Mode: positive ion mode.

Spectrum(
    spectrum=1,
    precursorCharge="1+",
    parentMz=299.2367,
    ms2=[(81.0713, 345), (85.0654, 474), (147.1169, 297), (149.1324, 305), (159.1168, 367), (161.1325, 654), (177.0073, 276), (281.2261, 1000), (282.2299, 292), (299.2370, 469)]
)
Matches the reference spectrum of pregnenolone. Formula C21H32O2, ion [M+H-H2O]+, structure C1CC2C3CC=C4CC(O)CCC4(C)C3CCC2(C)C1C(C)=O. Regioisomers cannot be ruled out by MS2. (Lipids and lipid-like molecules > Steroids and steroid derivatives). Eluted at 4.0 min.
Fragment ions: 85.0654 C5H9O+; 147.1169 C11H15+; 149.1324 C11H17+; 159.1168 C12H15+; 161.1325 C12H17+; 281.2261 C21H29+; 299.2370 precursor

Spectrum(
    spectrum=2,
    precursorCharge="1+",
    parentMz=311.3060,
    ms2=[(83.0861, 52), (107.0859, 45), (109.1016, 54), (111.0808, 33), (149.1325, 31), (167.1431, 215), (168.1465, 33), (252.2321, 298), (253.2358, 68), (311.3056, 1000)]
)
Composition C19H39N2O+; not identified further. (p = 0.95). Eluted at 4.0 min.
Fragment ions: 83.0861 C6H11+; 107.0859 C8H11+; 109.1016 C8H13+; 111.0808 C7H11O+; 149.1325 C11H17+; 167.1431 C11H19O+; 252.2321 C16H30NO+; 311.3056 precursor

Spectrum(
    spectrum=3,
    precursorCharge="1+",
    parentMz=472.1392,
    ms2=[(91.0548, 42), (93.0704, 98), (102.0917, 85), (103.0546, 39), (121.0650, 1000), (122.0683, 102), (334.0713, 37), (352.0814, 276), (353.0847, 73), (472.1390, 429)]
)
Ion C27H22NO7+, likely [M+H]+ of C27H21NO7; structure open. (p = 0.96). Eluted at 3.9 min.
Candidates for C27H21NO7 [M+H]+, with the chance of each: 0.09 COc1cc2cc3c(c(-c4ccc(O)c(O)c4)c2cc1O)C(=O)N(CCc1ccc(O)cc1)C3=O; 0.03 COc1cc2c3c(n(CCc4ccc(O)cc4)c(=O)c2cc1OC)-c1cc2c(cc1C3=O)OCO2 (in silico); 0.88 something else
Fragment ions: 91.0548 C7H7+; 93.0704 C7H9+; 121.0650 C8H9O+; 352.0814 C19H14NO6+; 472.1390 precursor

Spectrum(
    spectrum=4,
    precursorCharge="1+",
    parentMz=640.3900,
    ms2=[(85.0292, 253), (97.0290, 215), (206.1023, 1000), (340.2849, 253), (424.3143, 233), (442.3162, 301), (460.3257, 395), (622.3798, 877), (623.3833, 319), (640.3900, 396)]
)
Ion C30H58NO13+, likely [M+H]+ of C30H57NO13; structure open. (p = 0.94). Eluted at 4.4 min.
Candidates for C30H57NO13 [M+H]+, with the chance of each: 0.08 CCCCCCCCCCCCC(O)C=CC(O)C(N)C(O)C1OC(CO)C(OC2OC(CO)C(O)C(O)C2O)C(O)C1O; 0.06 CCCCCCCCCCCCCC=CC(O)C(N)C(O)C1(CO)OC(OC2C(CO)OC(O)C(O)C2O)C(O)C(O)C1O; 0.86 something else
Fragment ions: 85.0292 C4H5O2+; 97.0290 C5H5O2+; 206.1023 C8H16NO5+; 340.2849 C20H38NO3+; 442.3162 C24H44NO6+; 622.3798 C30H56NO12+; 640.3900 precursor

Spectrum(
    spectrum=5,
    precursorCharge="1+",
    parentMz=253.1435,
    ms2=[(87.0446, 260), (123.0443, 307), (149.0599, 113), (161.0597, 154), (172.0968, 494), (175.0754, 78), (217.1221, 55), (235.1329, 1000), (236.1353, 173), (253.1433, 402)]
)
Composition C14H21O4+; not identified further. (p = 0.99). Eluted at 3.8 min.
Fragment ions: 87.0446 C4H7O2+; 123.0443 C7H7O2+; 149.0599 C9H9O2+; 175.0754 C11H11O2+; 217.1221 C14H17O2+; 235.1329 C14H19O3+; 253.1433 precursor

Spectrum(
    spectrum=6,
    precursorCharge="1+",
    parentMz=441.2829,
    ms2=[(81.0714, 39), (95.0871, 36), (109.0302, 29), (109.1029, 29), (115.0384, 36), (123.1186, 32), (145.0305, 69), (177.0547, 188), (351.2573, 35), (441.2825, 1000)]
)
No annotation. Eluted at 4.2 min.

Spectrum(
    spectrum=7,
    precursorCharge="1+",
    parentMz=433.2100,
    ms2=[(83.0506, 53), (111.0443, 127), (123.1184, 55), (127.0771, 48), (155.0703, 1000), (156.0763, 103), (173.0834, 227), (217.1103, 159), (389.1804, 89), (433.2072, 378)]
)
Unknown. Eluted at 3.9 min.

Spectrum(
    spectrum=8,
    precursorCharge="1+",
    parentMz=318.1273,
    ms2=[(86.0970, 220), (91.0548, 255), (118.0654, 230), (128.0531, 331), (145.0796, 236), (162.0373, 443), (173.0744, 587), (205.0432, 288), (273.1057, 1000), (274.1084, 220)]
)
Ion formula probably C16H20N3O2S+. (p = 0.59). Eluted at 3.9 min.
Fragment ions: 86.0970 C5H12N+; 91.0548 C7H7+; 118.0654 C8H8N+; 128.0531 C6H10NS+; 145.0796 C6H13N2S+; 162.0373 C9H8NS+; 173.0744 C7H13N2OS+; 205.0432 C10H9N2OS+; 273.1057 C15H17N2OS+

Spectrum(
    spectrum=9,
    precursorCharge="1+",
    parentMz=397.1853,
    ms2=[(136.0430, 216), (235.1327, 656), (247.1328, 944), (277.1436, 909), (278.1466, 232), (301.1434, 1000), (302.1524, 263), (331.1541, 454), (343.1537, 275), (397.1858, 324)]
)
Composition C20H29O8+; not identified further. (p = 1.00). Eluted at 3.8 min.
Fragment ions: 235.1327 C14H19O3+; 247.1328 C15H19O3+; 277.1436 C16H21O4+; 301.1434 C18H21O4+; 302.1524 C18H22O4+•; 331.1541 C19H23O5+; 343.1537 C20H23O5+; 397.1858 precursor

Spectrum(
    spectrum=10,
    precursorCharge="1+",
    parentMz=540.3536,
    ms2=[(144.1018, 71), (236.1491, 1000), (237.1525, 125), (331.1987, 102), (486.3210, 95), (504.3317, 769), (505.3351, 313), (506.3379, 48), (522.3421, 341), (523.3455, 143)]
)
Ion formula probably C29H50NO8+. (p = 0.67). Eluted at 3.9 min.
Fragment ions: 144.1018 C7H14NO2+; 236.1491 C10H22NO5+; 486.3210 C29H44NO5+; 504.3317 C29H46NO6+; 522.3421 C29H48NO7+

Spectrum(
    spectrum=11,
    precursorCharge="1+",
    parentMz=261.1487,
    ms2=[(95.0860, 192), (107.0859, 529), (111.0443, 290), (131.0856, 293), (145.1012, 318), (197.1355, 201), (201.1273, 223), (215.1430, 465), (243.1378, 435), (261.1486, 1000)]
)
Composition C16H21O3+; not identified further. (p = 1.00). Eluted at 3.8 min.
Fragment ions: 95.0860 C7H11+; 107.0859 C8H11+; 111.0443 C6H7O2+; 131.0856 C10H11+; 145.1012 C11H13+; 201.1273 C14H17O+; 215.1430 C15H19O+; 243.1378 C16H19O2+; 261.1486 precursor

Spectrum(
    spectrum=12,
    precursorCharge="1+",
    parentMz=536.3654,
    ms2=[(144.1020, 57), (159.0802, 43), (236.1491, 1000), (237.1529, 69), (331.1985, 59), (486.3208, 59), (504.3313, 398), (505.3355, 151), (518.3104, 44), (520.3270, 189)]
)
No confident match or formula. Eluted at 4.1 min.

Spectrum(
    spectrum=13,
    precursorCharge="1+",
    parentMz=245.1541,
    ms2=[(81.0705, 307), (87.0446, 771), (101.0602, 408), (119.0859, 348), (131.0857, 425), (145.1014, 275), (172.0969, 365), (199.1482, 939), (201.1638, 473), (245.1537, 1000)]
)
Composition C16H21O2+; not identified further. (p = 0.99). Eluted at 4.0 min.
Fragment ions: 81.0705 C6H9+; 87.0446 C4H7O2+; 101.0602 C5H9O2+; 119.0859 C9H11+; 131.0857 C10H11+; 145.1014 C11H13+; 199.1482 C15H19+; 201.1638 C15H21+; 245.1537 precursor

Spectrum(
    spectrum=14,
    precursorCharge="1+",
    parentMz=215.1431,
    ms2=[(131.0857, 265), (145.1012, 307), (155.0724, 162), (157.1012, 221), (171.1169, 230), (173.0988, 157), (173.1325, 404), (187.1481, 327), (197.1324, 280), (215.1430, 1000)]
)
Composition C15H19O+; not identified further. Likely class: Prenol lipids. (p = 1.00) May be an in-source fragment of scan 11. Eluted at 3.8 min.
Fragment ions: 131.0857 C10H11+; 145.1012 C11H13+; 157.1012 C12H13+; 171.1169 C13H15+; 173.1325 C13H17+; 187.1481 C14H19+; 197.1324 C15H17+; 215.1430 precursor

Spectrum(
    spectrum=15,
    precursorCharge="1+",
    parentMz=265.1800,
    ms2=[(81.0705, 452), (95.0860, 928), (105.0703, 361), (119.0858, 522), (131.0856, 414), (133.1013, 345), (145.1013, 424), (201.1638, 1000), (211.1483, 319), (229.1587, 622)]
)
Composition C16H25O3+; not identified further. (p = 1.00). Eluted at 4.3 min.
Fragment ions: 81.0705 C6H9+; 95.0860 C7H11+; 105.0703 C8H9+; 119.0858 C9H11+; 131.0856 C10H11+; 133.1013 C10H13+; 145.1013 C11H13+; 201.1638 C15H21+; 211.1483 C16H19+; 229.1587 C16H21O+

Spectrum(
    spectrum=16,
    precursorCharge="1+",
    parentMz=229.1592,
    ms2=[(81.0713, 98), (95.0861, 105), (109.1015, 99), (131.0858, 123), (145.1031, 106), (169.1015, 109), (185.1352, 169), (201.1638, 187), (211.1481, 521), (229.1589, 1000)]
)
Composition C16H21O+; not identified further. (p = 1.00) Co-elutes with scan 15, which gives this ion as a fragment: possibly formed in the source. Eluted at 4.3 min.
Fragment ions: 95.0861 C7H11+; 109.1015 C8H13+; 131.0858 C10H11+; 169.1015 C13H13+; 201.1638 C15H21+; 211.1481 C16H19+; 229.1589 precursor

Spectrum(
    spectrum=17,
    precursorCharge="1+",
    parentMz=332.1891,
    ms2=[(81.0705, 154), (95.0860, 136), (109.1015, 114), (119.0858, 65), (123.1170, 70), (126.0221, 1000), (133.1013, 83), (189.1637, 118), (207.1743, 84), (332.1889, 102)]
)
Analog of FA 18:2 amide of taurine; mass difference -56.0626, -C4H8. Formula C16H29NO4S, [M+H]+. Likely change: C4H8 fewer (shorter chain). Eluted at 4.5 min.
Fragment ions: 81.0705 C6H9+; 95.0860 C7H11+; 109.1015 C8H13+; 119.0858 C9H11+; 126.0221 C2H8NO3S+; 133.1013 C10H13+; 189.1637 C14H21+; 207.1743 C14H23O+; 332.1889 precursor

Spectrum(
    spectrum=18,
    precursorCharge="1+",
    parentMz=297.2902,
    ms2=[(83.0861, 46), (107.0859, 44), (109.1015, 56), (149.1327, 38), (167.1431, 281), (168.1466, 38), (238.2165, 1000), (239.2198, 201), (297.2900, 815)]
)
Composition C18H37N2O+; not identified further. (p = 1.00). Eluted at 3.8 min.
Fragment ions: 83.0861 C6H11+; 107.0859 C8H11+; 109.1015 C8H13+; 167.1431 C11H19O+; 238.2165 C15H28NO+; 297.2900 precursor

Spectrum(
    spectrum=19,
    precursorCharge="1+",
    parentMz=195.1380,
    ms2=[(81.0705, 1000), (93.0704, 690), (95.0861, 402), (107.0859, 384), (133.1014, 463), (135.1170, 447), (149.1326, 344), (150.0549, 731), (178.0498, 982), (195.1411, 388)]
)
Composition C12H19O2+; not identified further. (p = 1.00). Eluted at 3.8 min.
Fragment ions: 81.0705 C6H9+; 93.0704 C7H9+; 95.0861 C7H11+; 107.0859 C8H11+; 133.1014 C10H13+; 135.1170 C10H15+; 149.1326 C11H17+

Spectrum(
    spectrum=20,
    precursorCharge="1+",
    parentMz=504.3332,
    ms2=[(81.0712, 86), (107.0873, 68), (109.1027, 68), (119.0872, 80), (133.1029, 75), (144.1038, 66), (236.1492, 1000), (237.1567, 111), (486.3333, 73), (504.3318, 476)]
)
No confident match or formula. Eluted at 4.5 min.

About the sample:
Source: Zea mays
Mass spectrometer: Q-Exactive
Study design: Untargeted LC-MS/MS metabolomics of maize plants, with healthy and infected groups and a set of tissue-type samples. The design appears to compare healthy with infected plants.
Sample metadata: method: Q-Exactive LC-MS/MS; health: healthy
Study: 3D-Maize I
